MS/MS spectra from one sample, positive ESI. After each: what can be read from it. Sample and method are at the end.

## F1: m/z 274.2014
67.0542 2
69.0698 3
81.0698 9 C6H9+
83.0854 4 C6H11+
91.0542 3
93.0698 3
95.0854 13 C7H11+
97.0646 4
97.1010 2
105.0698 5 C8H9+
107.0854 2
109.0648 3
111.0804 2
119.0854 7 C9H11+
121.1011 4
123.0804 8 C8H11O+
133.1011 6 C10H13+
135.1167 5 C10H15+
137.1324 7 C10H17+
147.1167 5 C11H15+
161.1324 37 C12H17+
171.1167 9 C13H15+
179.1429 25 C12H19O+ (loss of C2H9NO3)
189.1273 16 C13H17O+ (loss of CH11NO3)
207.1378 15 C13H19O2+ (loss of CH9NO2)
225.1484 9 C13H21O3+ (loss of CH7NO)
243.1589 100 C13H23O4+ (loss of CH5N)
257.1745 3
Result: The ion is C14H28NO4+. Estimated probability 1.00. Observed at 547 s.

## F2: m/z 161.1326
55.0541 8 C4H7+
67.0540 13 C5H7+ (loss of C7H10)
69.0696 6 C5H9+ (loss of C7H8)
79.0540 16 C6H7+ (loss of C6H10)
81.0696 18 C6H9+ (loss of C6H8)
91.0540 47 C7H7+ (loss of C5H10)
93.0696 13 C7H9+ (loss of C5H8)
95.0489 2
95.0853 8 C7H11+ (loss of C5H6)
103.0540 2
105.0697 71 C8H9+ (loss of C4H8)
107.0853 5 C8H11+ (loss of C4H6)
115.0541 2
117.0696 9 C9H9+ (loss of C3H8)
119.0853 75 C9H11+ (loss of C3H6)
128.0619 3
131.0854 6 C10H11+ (loss of C2H6)
132.0933 2
133.0647 4
133.1010 51 C10H13+ (loss of C2H4)
143.0854 3
146.0726 3
146.1089 2
159.1168 2
161.1324 100 precursor
Result: The ion is C12H17+. Estimated probability 0.99. Observed at 547 s.

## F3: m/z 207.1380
67.0541 25 C5H7+
71.0490 11 C4H7O+
79.0540 26 C6H7+
81.0697 37 C6H9+
91.0541 35 C7H7+
93.0697 27 C7H9+
95.0490 13 C6H7O+
95.0853 25 C7H11+
97.0646 19 C6H9O+
99.0803 10 C6H11O+
105.0698 36 C8H9+
107.0854 13 C8H11+
109.0647 19 C7H9O+ (loss of C6H10O)
111.0803 12 C7H11O+ (loss of C6H8O)
119.0854 33 C9H11+ (loss of C4H8O2)
123.0803 28 C8H11O+ (loss of C5H8O)
129.0698 18 C10H9+ (loss of C3H10O2)
133.1011 27 C10H13+ (loss of C3H6O2)
143.0854 12 C11H11+ (loss of C2H8O2)
145.1010 15 C11H13+ (loss of C2H6O2)
147.0803 16 C10H11O+ (loss of C3H8O)
147.1167 72 C11H15+ (loss of C2H4O2)
161.1324 50 C12H17+ (loss of CH2O2)
163.1116 10 C11H15O+ (loss of C2H4O)
171.1167 55 C13H15+ (loss of 2 H2O)
179.1428 13 C12H19O+ (loss of CO)
189.1272 97 C13H17O+ (loss of H2O)
207.1377 100 precursor
Result: The ion is C13H19O2+. Estimated probability 1.00. May be an in-source fragment of F1. Observed at 547 s.

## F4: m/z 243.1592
55.0542 12 C4H7+
67.0541 13 C5H7+
69.0698 15 C5H9+
79.0541 11 C6H7+
81.0697 43 C6H9+
83.0853 17 C6H11+
91.0541 13 C7H7+
93.0698 15 C7H9+
95.0854 59 C7H11+
97.0646 15 C6H9O+
105.0698 23 C8H9+
107.0854 9 C8H11+
109.0647 9 C7H9O+
119.0854 31 C9H11+
121.1011 12 C9H13+
123.0803 28 C8H11O+
129.0698 9 C10H9+
133.1011 26 C10H13+
135.1167 17 C10H15+
137.1324 22 C10H17+
147.1167 14 C11H15+ (loss of C2H8O4)
161.1324 100 C12H17+ (loss of CH6O4)
171.1167 29 C13H15+ (loss of H8O4)
179.1429 53 C12H19O+ (loss of CH2O2 + H2O)
189.1272 38 C13H17O+ (loss of 3 H2O)
207.1378 18 C13H19O2+ (loss of 2 H2O)
225.1483 9 C13H21O3+ (loss of H2O)
243.1589 78 precursor
Result: The ion is C13H23O4+. Likely class: Fatty Acyls. Estimated probability 1.00. Observed at 546 s.

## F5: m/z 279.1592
57.0335 11 C3H5O+
67.0541 7 C5H7+
81.0697 13 C6H9+
83.0490 6 C5H7O+
93.0697 8 C7H9+
95.0854 12 C7H11+
105.0697 6 C8H9+
107.0854 7 C8H11+
109.1011 9 C8H13+
111.0439 22 C6H7O2+
119.0854 8 C9H11+
125.0596 10 C7H9O2+
131.0855 7 C10H11+
133.1011 11 C10H13+
135.1167 7 C10H15+
137.0596 6 C8H9O2+
139.0752 7 C8H11O2+
145.1012 8 C11H13+
159.1168 7 C12H15+
177.0909 6 C11H13O2+
177.1272 6 C12H17O+
195.1378 18 C12H19O2+ (loss of C4H4O2)
219.1378 21 C14H19O2+ (loss of C2H4O2)
223.1690 11 C14H23O2+ (loss of C2O2)
233.1534 8 C15H21O2+ (loss of CH2O2)
251.1639 61 C15H23O3+ (loss of CO)
261.1483 11 C16H21O3+ (loss of H2O)
279.1578 100 precursor
Result: The ion is C16H23O4+. Estimated probability 1.00. Observed at 546 s.

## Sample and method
MS platform: Orbitrap Fusion Lumos
Run details: method: positive mode, MS2, Orbitrap Fusion Lumos; material: algal extract mixed with marine dissolved organic matter
Dataset: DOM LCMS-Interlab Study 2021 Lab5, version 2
